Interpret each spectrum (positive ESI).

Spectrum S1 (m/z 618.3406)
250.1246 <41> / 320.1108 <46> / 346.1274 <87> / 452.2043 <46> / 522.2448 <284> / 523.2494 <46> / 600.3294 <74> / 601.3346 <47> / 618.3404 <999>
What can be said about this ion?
C38H46F2NO4+ fits the precursor and fragments; [M+H]+ of C38H45F2NO4. Structure not assigned. Eluted at 686 s.
Peaks:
- m/z 618.3404 C38H46F2NO4+ (precursor)
- m/z 601.3346 C38H45F2NO3+•
- m/z 600.3294 C38H44F2NO3+ (loss of H2O)
- m/z 522.2448 C31H34F2NO4+ (loss of C7H12)
- m/z 452.2043 C27H28F2NO3+
- m/z 346.1274 C19H18F2NO3+
- m/z 320.1108 C17H16F2NO3+

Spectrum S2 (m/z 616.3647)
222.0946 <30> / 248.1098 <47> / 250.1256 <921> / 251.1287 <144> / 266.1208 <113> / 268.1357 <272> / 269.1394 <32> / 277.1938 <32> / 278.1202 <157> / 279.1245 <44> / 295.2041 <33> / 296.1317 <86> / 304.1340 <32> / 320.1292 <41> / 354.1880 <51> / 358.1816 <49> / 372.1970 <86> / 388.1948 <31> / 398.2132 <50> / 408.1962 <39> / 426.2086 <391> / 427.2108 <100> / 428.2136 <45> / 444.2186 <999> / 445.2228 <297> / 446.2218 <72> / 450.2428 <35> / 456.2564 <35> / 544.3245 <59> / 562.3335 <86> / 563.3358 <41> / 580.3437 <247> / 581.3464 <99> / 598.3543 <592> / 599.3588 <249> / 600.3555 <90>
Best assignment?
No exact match. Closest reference: Thuggacin A, CC=C(C)C=C(C)C(O)C(C)C(O)C(O)C1CC=CC=CC(O)CC(O)C(C)c2nc(cs2)C=C(CCCCCC)C(=O)O1 ([M+H]+ 632.3616), shifted by -15.9949 (-O). Formula C35H53NO6S, [M+H]+. Suggests one oxygen fewer (a deoxy form). Eluted at 875 s.
Peaks:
- m/z 598.3543 C35H52NO5S+ (loss of H2O)
- m/z 580.3437 C35H50NO4S+ (loss of 2 H2O)
- m/z 562.3335 C35H48NO3S+ (loss of 3 H2O)
- m/z 544.3245 C35H46NO2S+ (loss of H8O4)
- m/z 444.2186 C25H34NO4S+
- m/z 426.2086 C25H32NO3S+
- m/z 398.2132 C24H32NO2S+
- m/z 388.1948 C22H30NO3S+
- m/z 372.1970 C22H30NO2S+
- m/z 358.1816 C21H28NO2S+
- m/z 354.1880 C22H28NOS+
- m/z 304.1340 C20H18NO2+
- m/z 296.1317 C15H22NO3S+
- m/z 295.2041 C21H27O+
- m/z 278.1202 C15H20NO2S+
- m/z 268.1357 C14H22NO2S+
- m/z 266.1208 C14H20NO2S+
- m/z 250.1256 C14H20NOS+
- m/z 248.1098 C14H18NOS+
- m/z 222.0946 C12H16NOS+

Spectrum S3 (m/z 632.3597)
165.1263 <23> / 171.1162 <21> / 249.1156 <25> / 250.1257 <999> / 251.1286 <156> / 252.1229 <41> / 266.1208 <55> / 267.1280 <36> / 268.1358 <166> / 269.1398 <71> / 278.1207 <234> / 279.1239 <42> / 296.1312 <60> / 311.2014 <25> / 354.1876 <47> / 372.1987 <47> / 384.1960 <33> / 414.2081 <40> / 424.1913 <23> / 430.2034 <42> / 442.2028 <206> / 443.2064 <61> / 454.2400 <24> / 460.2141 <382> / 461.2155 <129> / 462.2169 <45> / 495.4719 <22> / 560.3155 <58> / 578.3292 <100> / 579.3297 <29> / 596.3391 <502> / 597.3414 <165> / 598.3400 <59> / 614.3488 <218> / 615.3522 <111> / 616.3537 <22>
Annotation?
Ion C35H54NO7S+, likely [M+H]+ of C35H53NO7S; structure open. Estimated probability 0.98. Eluted at 809 s.
Peaks:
- m/z 614.3488 C35H52NO6S+ (loss of H2O)
- m/z 596.3391 C35H50NO5S+ (loss of 2 H2O)
- m/z 578.3292 C35H48NO4S+ (loss of 3 H2O)
- m/z 460.2141 C25H34NO5S+
- m/z 442.2028 C25H32NO4S+
- m/z 430.2034 C24H32NO4S+
- m/z 354.1876 C22H28NOS+
- m/z 296.1312 C15H22NO3S+
- m/z 278.1207 C15H20NO2S+
- m/z 268.1358 C14H22NO2S+
- m/z 266.1208 C14H20NO2S+
- m/z 252.1229 C13H18NO4+
- m/z 250.1257 C14H20NOS+
Possible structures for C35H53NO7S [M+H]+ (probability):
- 0.06 Thuggacin A, CC=C(C)C=C(C)C(O)C(C)C(O)C(O)C1CC=CC=CC(O)CC(O)C(C)c2nc(cs2)C=C(CCCCCC)C(=O)O1
- 0.06 Thuggacin B, CC=C(C)C=C(C)C(O)C(C)C(O)C1OC(=O)C(CCCCCC)=Cc2csc(n2)C(C)C(O)CC(O)C=CC=CCC1O
- 0.88 not listed

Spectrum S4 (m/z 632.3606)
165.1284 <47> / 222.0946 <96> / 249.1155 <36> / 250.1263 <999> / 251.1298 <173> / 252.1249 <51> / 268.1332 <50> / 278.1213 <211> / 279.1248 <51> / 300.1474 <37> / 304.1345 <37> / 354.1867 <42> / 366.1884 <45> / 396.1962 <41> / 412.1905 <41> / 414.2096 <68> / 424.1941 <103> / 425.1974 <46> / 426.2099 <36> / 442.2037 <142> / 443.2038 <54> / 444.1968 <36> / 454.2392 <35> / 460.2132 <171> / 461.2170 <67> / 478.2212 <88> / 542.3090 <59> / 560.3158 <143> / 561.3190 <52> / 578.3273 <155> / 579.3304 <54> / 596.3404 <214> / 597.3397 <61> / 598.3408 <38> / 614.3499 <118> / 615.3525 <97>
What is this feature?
Ion C35H54NO7S+, likely [M+H]+ of C35H53NO7S; structure open. Estimated probability 0.96. Eluted at 733 s.
Peaks:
- m/z 614.3499 C35H52NO6S+ (loss of H2O)
- m/z 596.3404 C35H50NO5S+ (loss of 2 H2O)
- m/z 578.3273 C35H48NO4S+ (loss of 3 H2O)
- m/z 460.2132 C25H34NO5S+
- m/z 443.2038 C25H31O7+
- m/z 442.2037 C25H32NO4S+
- m/z 424.1941 C22H32O6S+•
- m/z 414.2096 C24H32NO3S+
- m/z 354.1867 C22H28NOS+
- m/z 268.1332 C17H18NO2+
- m/z 252.1249 C10H22NO4S+
- m/z 250.1263 C14H20NOS+
- m/z 222.0946 C12H16NOS+
- m/z 165.1284 C11H17O+

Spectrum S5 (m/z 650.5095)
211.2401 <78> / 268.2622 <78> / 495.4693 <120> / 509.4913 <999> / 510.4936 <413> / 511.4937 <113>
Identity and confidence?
Composition C35H73NO7P+; not identified further. Class: Glycerophospholipids. Estimated probability 0.99. Eluted at 999 s.
Peaks:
- m/z 509.4913 C33H65O3+
- m/z 268.2622 C17H34NO+

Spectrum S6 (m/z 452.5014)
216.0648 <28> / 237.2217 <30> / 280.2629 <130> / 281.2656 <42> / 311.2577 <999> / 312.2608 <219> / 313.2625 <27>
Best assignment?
Unassigned. Eluted at 710 s.

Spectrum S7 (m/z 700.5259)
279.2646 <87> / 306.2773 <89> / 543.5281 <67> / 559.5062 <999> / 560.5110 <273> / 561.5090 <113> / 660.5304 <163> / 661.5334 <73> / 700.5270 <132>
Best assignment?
Ion C39H75NO7P+, likely [M+H]+ of C39H74NO7P; structure open. Estimated probability 0.97. Eluted at 996 s.
Peaks:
- m/z 700.5270 C39H75NO7P+ (precursor)
- m/z 559.5062 C37H67O3+
- m/z 306.2773 C20H36NO+

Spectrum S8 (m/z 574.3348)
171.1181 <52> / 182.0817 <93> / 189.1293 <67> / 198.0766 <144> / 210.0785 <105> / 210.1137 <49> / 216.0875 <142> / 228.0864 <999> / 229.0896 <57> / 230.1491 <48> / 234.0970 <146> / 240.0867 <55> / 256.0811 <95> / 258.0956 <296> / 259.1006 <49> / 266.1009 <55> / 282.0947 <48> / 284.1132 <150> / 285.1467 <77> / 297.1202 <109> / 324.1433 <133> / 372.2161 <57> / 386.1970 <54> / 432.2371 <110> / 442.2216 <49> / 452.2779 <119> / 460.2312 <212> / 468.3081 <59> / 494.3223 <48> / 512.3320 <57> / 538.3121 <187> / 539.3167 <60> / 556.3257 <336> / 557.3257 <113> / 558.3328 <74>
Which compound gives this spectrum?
Formula C32H47NO8 ([M+H]+), rings plus double bonds: 10. No structure assigned. Eluted at 711 s.
Peaks:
- m/z 556.3257 C32H46NO7+ (loss of H2O)
- m/z 538.3121 C32H44NO6+ (loss of 2 H2O)
- m/z 460.2312 C25H34NO7+
- m/z 452.2779 C28H38NO4+
- m/z 442.2216 C25H32NO6+
- m/z 432.2371 C24H34NO6+
- m/z 386.1970 C22H28NO5+
- m/z 372.2161 C22H30NO4+
- m/z 324.1433 C16H22NO6+
- m/z 297.1202 C14H19NO6+•
- m/z 285.1467 C18H21O3+
- m/z 284.1132 C13H18NO6+
- m/z 266.1009 C13H16NO5+
- m/z 258.0956 C11H16NO6+
- m/z 256.0811 C11H14NO6+
- m/z 240.0867 C11H14NO5+
- m/z 234.0970 C9H16NO6+
- m/z 228.0864 C10H14NO5+
- m/z 216.0875 C9H14NO5+
- m/z 210.1137 C11H16NO3+
- m/z 198.0766 C9H12NO4+
- m/z 182.0817 C9H12NO3+

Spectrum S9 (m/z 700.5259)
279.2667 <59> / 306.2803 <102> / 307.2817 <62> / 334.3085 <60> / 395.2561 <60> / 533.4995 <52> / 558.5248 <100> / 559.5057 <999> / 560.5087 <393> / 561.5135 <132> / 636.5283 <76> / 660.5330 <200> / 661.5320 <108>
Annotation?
Ion C39H75NO7P+, likely [M+H]+ of C39H74NO7P; structure open. Class: Glycerophospholipids. Estimated probability 0.94. Eluted at 992 s.
Peaks:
- m/z 559.5057 C37H67O3+
- m/z 558.5248 C37H68NO2+
- m/z 395.2561 C19H40O6P+
- m/z 334.3085 C22H40NO+
- m/z 306.2803 C20H36NO+
- m/z 279.2667 C19H35O+

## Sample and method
Species: Sorangium cellulosum
Mass spectrometer: maXis 4G
Medium: M medium
Strain: So ceGT47
Extract: culture extract
Method: SPL-MS2
Study: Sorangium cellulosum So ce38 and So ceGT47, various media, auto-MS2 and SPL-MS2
